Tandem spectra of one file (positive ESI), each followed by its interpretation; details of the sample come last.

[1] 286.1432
strong (>30%): 201.0540 [C12H9O3+ loss of C5H11N] 171.0426 [C11H7O2+] 143.0479 [C10H7O+] 135.0435 [C8H7O2+] 115.0538 [C9H7+]
medium (5-30%): 286.1415 [C17H20NO3+ (precursor)] 202.0562 173.0573 [C11H9O2+] 159.0447 [C10H7O2+] 151.1016 146.0688 134.0966 [C9H12N+]
weak (<5%): 282.9023 279.1635 268.1420 218.1130 213.0929 199.0415 183.0256 174.0638 172.0430 161.0580 155.0754 150.0916 [C9H12NO+] 147.0072 144.1031 144.0530 141.0508 136.0433 135.8494 135.1176 121.0325 116.0569 112.0749 [C6H10NO+] 103.0506 98.9728
Interpretation: C17H19NO3, [M+H]+: Piperine or an isomer (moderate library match). O1COc2ccc(C=CC=CC(=O)N3CCCCC3)cc21. Compound class: Alkaloids and derivatives. RT = 454 s

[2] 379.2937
strong (>30%): 361.2822 [C22H37N2O2+ loss of H2O] 344.2564 [C22H34NO2+ loss of H2O + NH3] 273.1841 175.0741 [C11H11O2+] 163.0736 [C10H11O2+] 151.0747 [C9H11O2+] 147.0796 [C10H11O+]
medium (5-30%): 362.2855 345.2594 302.2117 [C19H28NO2+ loss of C3H11NO] 290.2092 [C18H28NO2+ loss of C4H11NO] 255.1730 245.1885 [C17H25O+] 227.1760 [C12H23N2O2+] 218.1519 [C14H20NO+] 217.1544 [C10H21N2O3+] 217.1222 213.1223 [C10H17N2O3+] 206.1162 [C12H16NO2+] 203.1041 [C13H15O2+] 189.1241 [C8H17N2O3+] 189.0893 [C12H13O2+] 185.0943 [C13H13O+] 175.1109 [C12H15O+] 171.1169 [C13H15+] 161.0938 [C11H13O+] 159.1174 [C12H15+] 159.0808 [C11H11O+] 143.0842 [C11H11+] 135.0791 [C9H11O+] 133.0652 [C9H9O+] 131.0826 [C5H11N2O2+] 129.0699 [C10H9+] 119.0837 [C9H11+] 107.0845 [C8H11+] 105.0685 [C8H9+]
Interpretation: Ion formula probably C22H39N2O3+. (p = 0.54). RT = 388 s

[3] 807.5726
strong (>30%): 415.2799
medium (5-30%): 450.2610 449.2563 [C25H37O7+] 433.2913 431.2464 417.2888 416.2836 358.2787 357.2776
weak (<5%): 805.5387 805.5244 787.5115 451.2549 447.2091 434.2976 417.2180 415.3486 413.2388 359.3114 275.1991 247.1673
Interpretation: The ion is C48H80NaO8+. Class: Steroids and steroid derivatives. (p = 1.00). RT = 496 s

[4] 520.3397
strong (>30%): 184.0728 [C5H15NO4P+]
medium (5-30%): 520.3398 [C26H51NO7P+ (precursor)] 185.0760 124.9991 [C2H6O4P+] 104.1069 [C5H14NO+]
weak (<5%): 503.3258 502.3252 443.2553 337.2772 259.1116 258.1088 166.0594
Interpretation: [M+H]+ of LPC 18:2, C26H50NO7P (rule-based lipid annotation). RT = 530 s

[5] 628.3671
strong (>30%): 413.2856 412.2829 337.2510 [C24H33O+]
medium (5-30%): 431.2963 430.2933 [C26H40NO4+] 414.2883 338.2543 319.2402 [C24H31+] 227.1425 [C16H19O+] 213.1624 [C16H21+] 209.1300 [C16H17+] 199.1457 [C15H19+] 158.0797 [C7H12NO3+]
weak (<5%): 448.3021 432.2993 339.2603 320.2422 304.1884 295.2382 295.2033 243.1727 241.1938 241.1568 229.1573 228.1441 227.1757 225.1620 211.1464 [C16H19+] 201.1620 185.1306 159.1154
Interpretation: Likely formula C32H53NO11 ([M+H]+, ion C32H54NO11+). Class: Steroids and steroid derivatives. (p = 0.98). RT = 357 s.
Structure candidates for C32H53NO11 [M+H]+, most likely first: CC(CCC(=O)NCC(=O)O)C1CCC2C3C(O)CC4CC(OC5OC(CO)C(O)C(O)C5O)CCC4(C)C3CC(O)C12C (in silico), p=0.18; other, p=0.82

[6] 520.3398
strong (>30%): 184.0729
medium (5-30%): 520.3394 [C26H51NO7P+ (precursor)] 185.0764 124.9991 [C2H6O4P+] 104.1063 [C5H14NO+]
weak (<5%): 503.3286 502.3254 337.2703 258.1091 166.0610
Interpretation: Lipid: LPC 18:2 (C26H50NO7P, [M+H]+). RT = 529 s

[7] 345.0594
strong (>30%): 345.0596 [C17H13O8+ (precursor)] 330.0354
medium (5-30%): 331.0381 329.0270 [C16H9O8+ loss of CH4] 302.0398 273.0377 [C14H9O6+ loss of C3H4O2] 256.0346 137.0235 [C7H5O3+]
weak (<5%): 332.0395 303.0415 301.0338 [C15H9O7+ loss of C2H4O] 300.0245 284.0257 274.0422 272.0293 257.0385 245.0457 [C13H9O5+] 244.0362 228.0389 216.0405 213.0686
Interpretation: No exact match. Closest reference: Azaleatin, COc1cc(O)cc2oc(-c3ccc(O)c(O)c3)c(O)c(=O)c12 ([M+H]+ 317.0656), shifted by +27.9949 (+CO). Likely C17H12O8, observed as [M+H]+. The link is tentative. RT = 385 s

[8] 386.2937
strong (>30%): 386.2928 [C21H40NO5+ (precursor)] 165.1645 [C12H21+] 109.1017 [C8H13+] 95.0861 [C7H11+]
medium (5-30%): 184.1777 183.1747 [C12H23O+] 144.1034 123.1183 110.1052
weak (<5%): 328.2182 327.2183 [C18H31O5+ loss of C3H9N] 325.2468 313.1972 [C17H29O5+ loss of C4H11N] 309.2072 [C18H29O4+ loss of C3H11NO] 253.2132 234.1159 224.1241 207.1775 183.2130 166.1674 162.1324 151.1100 [C10H15O+] 147.1156 [C11H15+] 145.0508 [C6H9O4+] 141.0759 137.0582 [C8H9O2+] 135.1226 131.0700 [C6H11O3+] 131.0344 [C5H7O4+] 121.9737 109.1492 109.1233 99.0819 97.1024 [C7H13+] 93.0712 [C7H9+] 71.0779
Interpretation: The ion is C21H40NO5+. (p = 1.00). RT = 436 s

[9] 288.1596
strong (>30%): 203.0703 [C12H11O3+ loss of C5H11N] 137.0595 [C8H9O2+]
medium (5-30%): 288.1589 [C17H22NO3+ (precursor)] 204.0730 188.0465 175.0749 [C11H11O2+] 171.0435 [C11H7O2+] 161.0585 [C10H9O2+] 160.0516 144.0549 143.0485 [C10H7O+] 115.0546 [C9H7+]
weak (<5%): 205.0759 172.0465 152.1062 [C9H14NO+] 151.0982 147.0803 138.0625 132.0554 122.0363 116.0589
Interpretation: The ion is C17H22NO3+. Class: Phenols. (p = 1.00). RT = 382 s

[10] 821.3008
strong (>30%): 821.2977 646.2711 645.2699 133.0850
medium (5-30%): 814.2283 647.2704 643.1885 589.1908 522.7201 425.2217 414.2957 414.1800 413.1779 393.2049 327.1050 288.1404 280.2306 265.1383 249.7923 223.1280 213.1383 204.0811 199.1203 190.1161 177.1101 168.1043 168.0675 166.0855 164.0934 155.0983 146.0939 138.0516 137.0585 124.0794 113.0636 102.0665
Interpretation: Not annotated. RT = 402 s

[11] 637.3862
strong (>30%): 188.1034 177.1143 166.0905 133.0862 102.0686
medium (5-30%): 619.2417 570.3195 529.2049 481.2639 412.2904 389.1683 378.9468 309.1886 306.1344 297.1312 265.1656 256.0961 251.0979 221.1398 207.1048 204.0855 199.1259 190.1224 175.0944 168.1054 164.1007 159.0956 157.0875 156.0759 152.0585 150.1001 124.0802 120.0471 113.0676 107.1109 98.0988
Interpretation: No annotation. RT = 370 s

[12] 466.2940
strong (>30%): 325.2736 [C20H37O3+]
medium (5-30%): 447.2846 420.8087 405.1324 359.1991 343.2598 343.1678 341.1014 337.1481 326.2763 319.7429 296.2695 290.1565 288.2365 264.1535 236.1978 [C15H26NO+] 222.0853 215.2077 208.9782 203.1500 203.1036 201.1593 189.1269 [C13H17O+] 177.1614 [C13H21+] 173.1367 172.0618 169.1023 [C13H13+] 151.1134 140.0632 130.0648 [C9H8N+] 123.0815 [C8H11O+] 119.0811 111.0816 [C7H11O+] 109.1012 [C8H13+] 109.0671 70.9565
Interpretation: lysophosphatidylethanolamine; LPE 17:1; C22H44NO7P; [M+H]+. RT = 525 s

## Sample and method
Organisms in the study include: Homo sapiens, Rattus norvegicus
Instrument: maXis
Preparation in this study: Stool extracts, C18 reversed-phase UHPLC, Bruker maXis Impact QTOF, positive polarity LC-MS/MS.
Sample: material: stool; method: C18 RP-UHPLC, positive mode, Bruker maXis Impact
Dataset: Global Stool Dataset - C18-LC-MS/MS Positive polarity
